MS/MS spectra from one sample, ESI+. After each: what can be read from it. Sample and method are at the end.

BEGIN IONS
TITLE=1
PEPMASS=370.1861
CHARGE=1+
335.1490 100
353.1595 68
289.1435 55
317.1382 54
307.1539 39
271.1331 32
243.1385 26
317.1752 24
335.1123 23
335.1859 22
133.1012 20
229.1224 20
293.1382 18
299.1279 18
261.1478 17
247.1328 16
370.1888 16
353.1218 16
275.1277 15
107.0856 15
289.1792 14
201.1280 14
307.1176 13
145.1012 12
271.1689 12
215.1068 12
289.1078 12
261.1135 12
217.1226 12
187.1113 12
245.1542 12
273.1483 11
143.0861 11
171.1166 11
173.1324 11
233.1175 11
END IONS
C18H28NO7+; most likely C18H24O7 as [M+NH4]+. No structure assigned. (p = 0.99). RT = 331 s.
Annotated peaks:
  107.0856 C8H11+
  133.1012 C10H13+
  143.0861 C11H11+
  145.1012 C11H13+
  171.1166 C13H15+
  173.1324 C13H17+
  187.1113 C13H15O+
  201.1280 C14H17O+
  217.1226 C14H17O2+
  229.1224 C15H17O2+
  233.1175 C14H17O3+
  243.1385 C16H19O2+
  245.1542 C16H21O2+
  247.1328 C15H19O3+
  261.1478 C16H21O3+
  271.1331 C17H19O3+
  273.1483 C17H21O3+
  275.1277 C16H19O4+
  289.1078 C16H17O5+
  289.1435 C17H21O4+
  293.1382 C16H21O5+
  299.1279 C18H19O4+
  307.1176 C16H19O6+
  307.1539 C17H23O5+
  317.1382 C18H21O5+
  335.1490 C18H23O6+
  353.1595 C18H25O7+
  370.1888 C18H28NO7+ precursor

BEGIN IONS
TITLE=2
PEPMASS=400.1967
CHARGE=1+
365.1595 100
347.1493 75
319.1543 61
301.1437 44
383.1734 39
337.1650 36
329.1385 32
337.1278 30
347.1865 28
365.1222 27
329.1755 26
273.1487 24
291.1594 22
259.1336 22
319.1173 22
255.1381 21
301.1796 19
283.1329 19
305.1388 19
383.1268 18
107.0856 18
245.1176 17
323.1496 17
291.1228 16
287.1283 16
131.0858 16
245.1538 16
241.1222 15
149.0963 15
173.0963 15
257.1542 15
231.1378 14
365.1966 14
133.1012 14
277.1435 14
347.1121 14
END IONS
C19H30NO8+; most likely C19H26O8 as [M+NH4]+. No structure assigned. (p = 0.96). RT = 332 s.
Annotated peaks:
  107.0856 C8H11+
  131.0858 C10H11+
  133.1012 C10H13+
  149.0963 C10H13O+
  173.0963 C12H13O+
  231.1378 C15H19O2+
  241.1222 C16H17O2+
  245.1538 C16H21O2+
  255.1381 C17H19O2+
  257.1542 C17H21O2+
  259.1336 C16H19O3+
  273.1487 C17H21O3+
  277.1435 C16H21O4+
  283.1329 C18H19O3+
  287.1283 C17H19O4+
  291.1228 C16H19O5+
  291.1594 C17H23O4+
  301.1437 C18H21O4+
  305.1388 C17H21O5+
  319.1173 C17H19O6+
  319.1543 C18H23O5+
  323.1496 C17H23O6+
  329.1385 C19H21O5+
  337.1278 C17H21O7+
  337.1650 C18H25O6+
  347.1493 C19H23O6+
  365.1595 C19H25O7+

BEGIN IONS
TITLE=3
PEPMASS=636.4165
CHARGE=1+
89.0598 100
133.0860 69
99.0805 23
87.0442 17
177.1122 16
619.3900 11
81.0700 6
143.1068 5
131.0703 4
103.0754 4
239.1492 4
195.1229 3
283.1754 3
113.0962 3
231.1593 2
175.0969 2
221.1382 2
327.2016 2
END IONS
C28H62NO14+; most likely C28H58O14 as [M+NH4]+. No structure assigned. (p = 0.99). RT = 332 s.
Annotated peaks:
  81.0700 C6H9+
  87.0442 C4H7O2+
  89.0598 C4H9O2+
  99.0805 C6H11O+
  131.0703 C6H11O3+
  133.0860 C6H13O3+
  143.1068 C8H15O2+
  177.1122 C8H17O4+
  619.3900 C28H59O14+

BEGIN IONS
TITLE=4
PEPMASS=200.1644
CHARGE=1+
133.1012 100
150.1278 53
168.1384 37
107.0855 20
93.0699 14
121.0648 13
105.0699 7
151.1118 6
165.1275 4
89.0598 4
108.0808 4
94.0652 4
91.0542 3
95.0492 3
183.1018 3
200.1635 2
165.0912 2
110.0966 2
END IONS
The ion is C11H22NO2+. (p = 0.99). RT = 332 s.
Annotated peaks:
  93.0699 C7H9+
  105.0699 C8H9+
  107.0855 C8H11+
  108.0808 C7H10N+
  133.1012 C10H13+
  150.1278 C10H16N+
  151.1118 C10H15O+
  165.1275 C11H17O+
  168.1384 C10H18NO+
  200.1635 C11H22NO2+ precursor

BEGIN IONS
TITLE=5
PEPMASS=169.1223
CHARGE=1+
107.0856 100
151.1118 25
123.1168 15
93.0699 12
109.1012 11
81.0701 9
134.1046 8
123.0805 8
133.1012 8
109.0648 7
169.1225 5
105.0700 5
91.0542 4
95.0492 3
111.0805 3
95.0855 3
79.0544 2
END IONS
The ion is C10H17O2+. (p = 1.00). RT = 333 s.
Annotated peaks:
  81.0701 C6H9+
  93.0699 C7H9+
  105.0700 C8H9+
  107.0856 C8H11+
  109.0648 C7H9O+
  109.1012 C8H13+
  123.0805 C8H11O+
  123.1168 C9H15+
  133.1012 C10H13+
  151.1118 C10H15O+
  169.1225 C10H17O2+ precursor

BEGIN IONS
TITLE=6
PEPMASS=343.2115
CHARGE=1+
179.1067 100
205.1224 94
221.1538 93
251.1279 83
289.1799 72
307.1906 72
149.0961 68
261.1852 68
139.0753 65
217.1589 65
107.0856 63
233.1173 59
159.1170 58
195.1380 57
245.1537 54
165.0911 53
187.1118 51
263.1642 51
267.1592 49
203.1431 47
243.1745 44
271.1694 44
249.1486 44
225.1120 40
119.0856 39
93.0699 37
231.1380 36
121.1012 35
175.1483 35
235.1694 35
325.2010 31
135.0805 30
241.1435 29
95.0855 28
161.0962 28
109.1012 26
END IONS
C18H31O6+; most likely C18H30O6 as [M+H]+. No structure assigned. (p = 0.91). RT = 334 s.
Annotated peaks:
  93.0699 C7H9+
  95.0855 C7H11+
  107.0856 C8H11+
  109.1012 C8H13+
  119.0856 C9H11+
  121.1012 C9H13+
  135.0805 C9H11O+
  139.0753 C8H11O2+
  149.0961 C10H13O+
  159.1170 C12H15+
  161.0962 C11H13O+
  165.0911 C10H13O2+
  175.1483 C13H19+
  179.1067 C11H15O2+
  187.1118 C13H15O+
  195.1380 C12H19O2+
  217.1589 C15H21O+
  221.1538 C14H21O2+
  225.1120 C12H17O4+
  231.1380 C15H19O2+
  235.1694 C15H23O2+
  241.1435 C13H21O4+
  243.1745 C17H23O+
  245.1537 C16H21O2+
  249.1486 C15H21O3+
  261.1852 C17H25O2+
  263.1642 C16H23O3+
  267.1592 C15H23O4+
  271.1694 C18H23O2+
  289.1799 C18H25O3+
  307.1906 C18H27O4+
  325.2010 C18H29O5+

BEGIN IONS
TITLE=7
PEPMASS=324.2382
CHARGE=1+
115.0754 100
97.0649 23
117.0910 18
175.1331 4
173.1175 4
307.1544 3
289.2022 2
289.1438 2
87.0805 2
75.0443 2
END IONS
C15H34NO6+; most likely C15H30O6 as [M+NH4]+. No structure assigned. (p = 1.00). RT = 334 s.
Annotated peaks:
  97.0649 C6H9O+
  115.0754 C6H11O2+
  117.0910 C6H13O2+

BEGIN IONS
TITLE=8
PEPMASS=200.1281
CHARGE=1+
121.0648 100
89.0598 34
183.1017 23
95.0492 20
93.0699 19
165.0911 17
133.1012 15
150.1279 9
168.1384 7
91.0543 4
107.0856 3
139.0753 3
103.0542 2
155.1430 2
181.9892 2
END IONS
The ion is C10H18NO3+. (p = 1.00). RT = 335 s.
Annotated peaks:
  89.0598 C4H9O2+
  93.0699 C7H9+
  95.0492 C6H7O+
  121.0648 C8H9O+
  165.0911 C10H13O2+
  183.1017 C10H15O3+

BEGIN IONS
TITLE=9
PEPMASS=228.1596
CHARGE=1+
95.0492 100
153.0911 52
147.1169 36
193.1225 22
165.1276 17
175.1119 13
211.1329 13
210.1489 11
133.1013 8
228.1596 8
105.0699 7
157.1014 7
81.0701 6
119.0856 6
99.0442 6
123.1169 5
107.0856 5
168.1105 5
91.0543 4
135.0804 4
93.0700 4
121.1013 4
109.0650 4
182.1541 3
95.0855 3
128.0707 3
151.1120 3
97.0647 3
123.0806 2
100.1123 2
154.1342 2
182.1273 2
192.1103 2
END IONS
The ion is C12H22NO3+. (p = 1.00). RT = 337 s.
Annotated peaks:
  81.0701 C6H9+
  91.0543 C7H7+
  93.0700 C7H9+
  95.0492 C6H7O+
  99.0442 C5H7O2+
  105.0699 C8H9+
  107.0856 C8H11+
  119.0856 C9H11+
  123.1169 C9H15+
  133.1013 C10H13+
  135.0804 C9H11O+
  147.1169 C11H15+
  153.0911 C9H13O2+
  157.1014 C12H13+
  165.1276 C11H17O+
  175.1119 C12H15O+
  193.1225 C12H17O2+
  210.1489 C12H20NO2+
  211.1329 C12H19O3+
  228.1596 C12H22NO3+ precursor

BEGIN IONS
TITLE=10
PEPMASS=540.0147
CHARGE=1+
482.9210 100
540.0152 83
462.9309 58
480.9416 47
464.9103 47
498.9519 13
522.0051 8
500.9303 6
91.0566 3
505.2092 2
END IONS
Not annotated. RT = 338 s

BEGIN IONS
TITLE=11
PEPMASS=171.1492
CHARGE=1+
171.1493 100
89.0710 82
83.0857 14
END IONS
C9H19N2O+; most likely C9H18N2O as [M+H]+. No structure assigned. (p = 0.93). RT = 339 s.
Annotated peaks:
  83.0857 C6H11+
  89.0710 C3H9N2O+
  171.1493 C9H19N2O+ precursor
Possible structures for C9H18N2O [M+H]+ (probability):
  2-amino-N-cyclohexylpropanamide, CC(N)C(=O)NC1CCCCC1, p=0.08
  2-(methylamino)-N-(1-methylcyclopentyl)acetamide, CNCC(=O)NC1(C)CCCC1, p=0.04
  1-Cyclohexyl-3-ethylurea, CCNC(=O)NC1CCCCC1, p=0.04
  other, p=0.84

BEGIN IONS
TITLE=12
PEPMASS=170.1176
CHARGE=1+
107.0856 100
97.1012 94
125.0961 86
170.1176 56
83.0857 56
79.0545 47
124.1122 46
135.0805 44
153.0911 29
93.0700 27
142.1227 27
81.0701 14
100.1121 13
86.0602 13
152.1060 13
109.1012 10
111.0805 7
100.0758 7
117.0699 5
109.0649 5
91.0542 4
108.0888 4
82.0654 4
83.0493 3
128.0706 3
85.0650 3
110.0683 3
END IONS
The ion is C9H16NO2+. May be an in-source fragment. (p = 1.00). RT = 339 s.
Annotated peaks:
  79.0545 C6H7+
  81.0701 C6H9+
  83.0857 C6H11+
  86.0602 C4H8NO+
  91.0542 C7H7+
  93.0700 C7H9+
  97.1012 C7H13+
  100.0758 C5H10NO+
  100.1121 C6H14N+
  107.0856 C8H11+
  109.0649 C7H9O+
  109.1012 C8H13+
  111.0805 C7H11O+
  117.0699 C9H9+
  124.1122 C8H14N+
  125.0961 C8H13O+
  135.0805 C9H11O+
  142.1227 C8H16NO+
  153.0911 C9H13O2+
  170.1176 C9H16NO2+ precursor

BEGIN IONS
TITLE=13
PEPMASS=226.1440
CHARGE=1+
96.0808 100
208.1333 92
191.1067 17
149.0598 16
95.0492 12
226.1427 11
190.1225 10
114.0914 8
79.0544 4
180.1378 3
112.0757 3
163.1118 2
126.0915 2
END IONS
The ion is C12H20NO3+. (p = 1.00). RT = 340 s.
Annotated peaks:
  95.0492 C6H7O+
  96.0808 C6H10N+
  114.0914 C6H12NO+
  149.0598 C9H9O2+
  190.1225 C12H16NO+
  191.1067 C12H15O2+
  208.1333 C12H18NO2+
  226.1427 C12H20NO3+ precursor

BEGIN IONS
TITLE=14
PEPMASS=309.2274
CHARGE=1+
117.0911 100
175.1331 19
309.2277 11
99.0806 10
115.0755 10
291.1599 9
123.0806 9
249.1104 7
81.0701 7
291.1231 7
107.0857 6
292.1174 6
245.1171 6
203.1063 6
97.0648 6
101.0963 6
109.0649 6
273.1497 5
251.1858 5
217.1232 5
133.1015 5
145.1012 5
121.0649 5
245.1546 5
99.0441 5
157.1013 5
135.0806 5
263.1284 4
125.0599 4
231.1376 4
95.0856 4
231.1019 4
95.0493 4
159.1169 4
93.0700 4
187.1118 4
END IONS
C15H33O6+; most likely C15H32O6 as [M+H]+. No structure assigned. (p = 0.95). RT = 341 s.
Annotated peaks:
  81.0701 C6H9+
  95.0493 C6H7O+
  95.0856 C7H11+
  97.0648 C6H9O+
  99.0441 C5H7O2+
  99.0806 C6H11O+
  101.0963 C6H13O+
  107.0857 C8H11+
  109.0649 C7H9O+
  115.0755 C6H11O2+
  117.0911 C6H13O2+
  121.0649 C8H9O+
  123.0806 C8H11O+
  125.0599 C7H9O2+
  133.1015 C10H13+
  135.0806 C9H11O+
  145.1012 C11H13+
  157.1013 C12H13+
  175.1331 C9H19O3+
  251.1858 C12H27O5+
  309.2277 C15H33O6+ precursor
Possible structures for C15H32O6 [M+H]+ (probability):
  OCCCOCCCOCCCOCCCOCCCO, p=0.09
  PPG (5), CC(O)COC(C)COC(C)COC(C)COC(C)CO, p=0.05
  other, p=0.86

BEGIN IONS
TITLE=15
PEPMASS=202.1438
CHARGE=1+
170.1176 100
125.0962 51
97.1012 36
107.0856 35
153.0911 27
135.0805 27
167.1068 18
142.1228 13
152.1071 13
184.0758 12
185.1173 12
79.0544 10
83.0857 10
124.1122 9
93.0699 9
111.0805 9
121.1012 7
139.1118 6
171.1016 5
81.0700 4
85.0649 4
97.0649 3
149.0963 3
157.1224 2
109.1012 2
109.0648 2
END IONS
C10H20NO3+; most likely C10H19NO3 as [M+H]+. No structure assigned. (p = 0.98). RT = 341 s.
Annotated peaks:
  79.0544 C6H7+
  81.0700 C6H9+
  83.0857 C6H11+
  93.0699 C7H9+
  97.1012 C7H13+
  107.0856 C8H11+
  111.0805 C7H11O+
  121.1012 C9H13+
  124.1122 C8H14N+
  125.0962 C8H13O+
  135.0805 C9H11O+
  139.1118 C9H15O+
  142.1228 C8H16NO+
  152.1071 C9H14NO+
  153.0911 C9H13O2+
  167.1068 C10H15O2+
  170.1176 C9H16NO2+
  171.1016 C9H15O3+
  185.1173 C10H17O3+
Possible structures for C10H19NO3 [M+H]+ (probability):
  methyl 9-amino-9-oxononanoate, COC(=O)CCCCCCCC(N)=O, p=0.42
  10-amino-10-oxodecanoic acid, NC(=O)CCCCCCCCC(=O)O, p=0.03
  8-amino-3,6-dimethyl-8-oxooctanoic acid, CC(CCC(C)CC(=O)O)CC(N)=O, p=0.03
  other, p=0.52

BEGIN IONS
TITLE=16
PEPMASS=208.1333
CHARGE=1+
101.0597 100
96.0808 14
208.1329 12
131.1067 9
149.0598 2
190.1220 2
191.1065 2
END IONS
The ion is C12H18NO2+. (p = 0.99). RT = 342 s.
Annotated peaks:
  96.0808 C6H10N+
  101.0597 C5H9O2+
  131.1067 C7H15O2+
  208.1329 C12H18NO2+ precursor

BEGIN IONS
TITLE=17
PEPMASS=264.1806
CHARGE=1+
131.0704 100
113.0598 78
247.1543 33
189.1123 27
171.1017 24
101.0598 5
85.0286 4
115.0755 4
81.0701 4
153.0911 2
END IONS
C12H26NO5+; most likely C12H22O5 as [M+NH4]+. No structure assigned. (p = 0.94). RT = 343 s.
Annotated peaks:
  81.0701 C6H9+
  85.0286 C4H5O2+
  101.0598 C5H9O2+
  113.0598 C6H9O2+
  115.0755 C6H11O2+
  131.0704 C6H11O3+
  171.1017 C9H15O3+
  189.1123 C9H17O4+
  247.1543 C12H23O5+

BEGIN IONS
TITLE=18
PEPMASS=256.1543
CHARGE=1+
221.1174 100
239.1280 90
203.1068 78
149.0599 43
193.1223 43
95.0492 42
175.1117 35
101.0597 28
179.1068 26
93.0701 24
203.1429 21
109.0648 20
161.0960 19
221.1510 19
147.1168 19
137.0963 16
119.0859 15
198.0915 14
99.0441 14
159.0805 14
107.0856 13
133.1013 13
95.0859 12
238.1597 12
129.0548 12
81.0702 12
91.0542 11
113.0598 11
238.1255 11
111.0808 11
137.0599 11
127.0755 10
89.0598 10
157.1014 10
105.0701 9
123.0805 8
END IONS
C13H22NO4+; most likely C13H18O4 as [M+NH4]+. No structure assigned. (p = 0.98). RT = 348 s.
Annotated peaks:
  81.0702 C6H9+
  89.0598 C4H9O2+
  91.0542 C7H7+
  93.0701 C7H9+
  95.0492 C6H7O+
  95.0859 C7H11+
  99.0441 C5H7O2+
  101.0597 C5H9O2+
  105.0701 C8H9+
  107.0856 C8H11+
  109.0648 C7H9O+
  111.0808 C7H11O+
  113.0598 C6H9O2+
  119.0859 C9H11+
  123.0805 C8H11O+
  127.0755 C7H11O2+
  129.0548 C6H9O3+
  133.1013 C10H13+
  137.0599 C8H9O2+
  137.0963 C9H13O+
  147.1168 C11H15+
  157.1014 C12H13+
  159.0805 C11H11O+
  161.0960 C11H13O+
  175.1117 C12H15O+
  179.1068 C11H15O2+
  193.1223 C12H17O2+
  203.1068 C13H15O2+
  221.1174 C13H17O3+
  239.1280 C13H19O4+

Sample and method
Source given for the study: environmental samples
Mass spectrometer: Q Exactive
Study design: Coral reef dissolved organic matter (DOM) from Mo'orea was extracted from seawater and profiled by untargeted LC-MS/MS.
Method: Q Exactive LC-MS/MS, PPL extract
Setting: coral reef, Mo'orea
Material: seawater DOM (PPL extract)
Title: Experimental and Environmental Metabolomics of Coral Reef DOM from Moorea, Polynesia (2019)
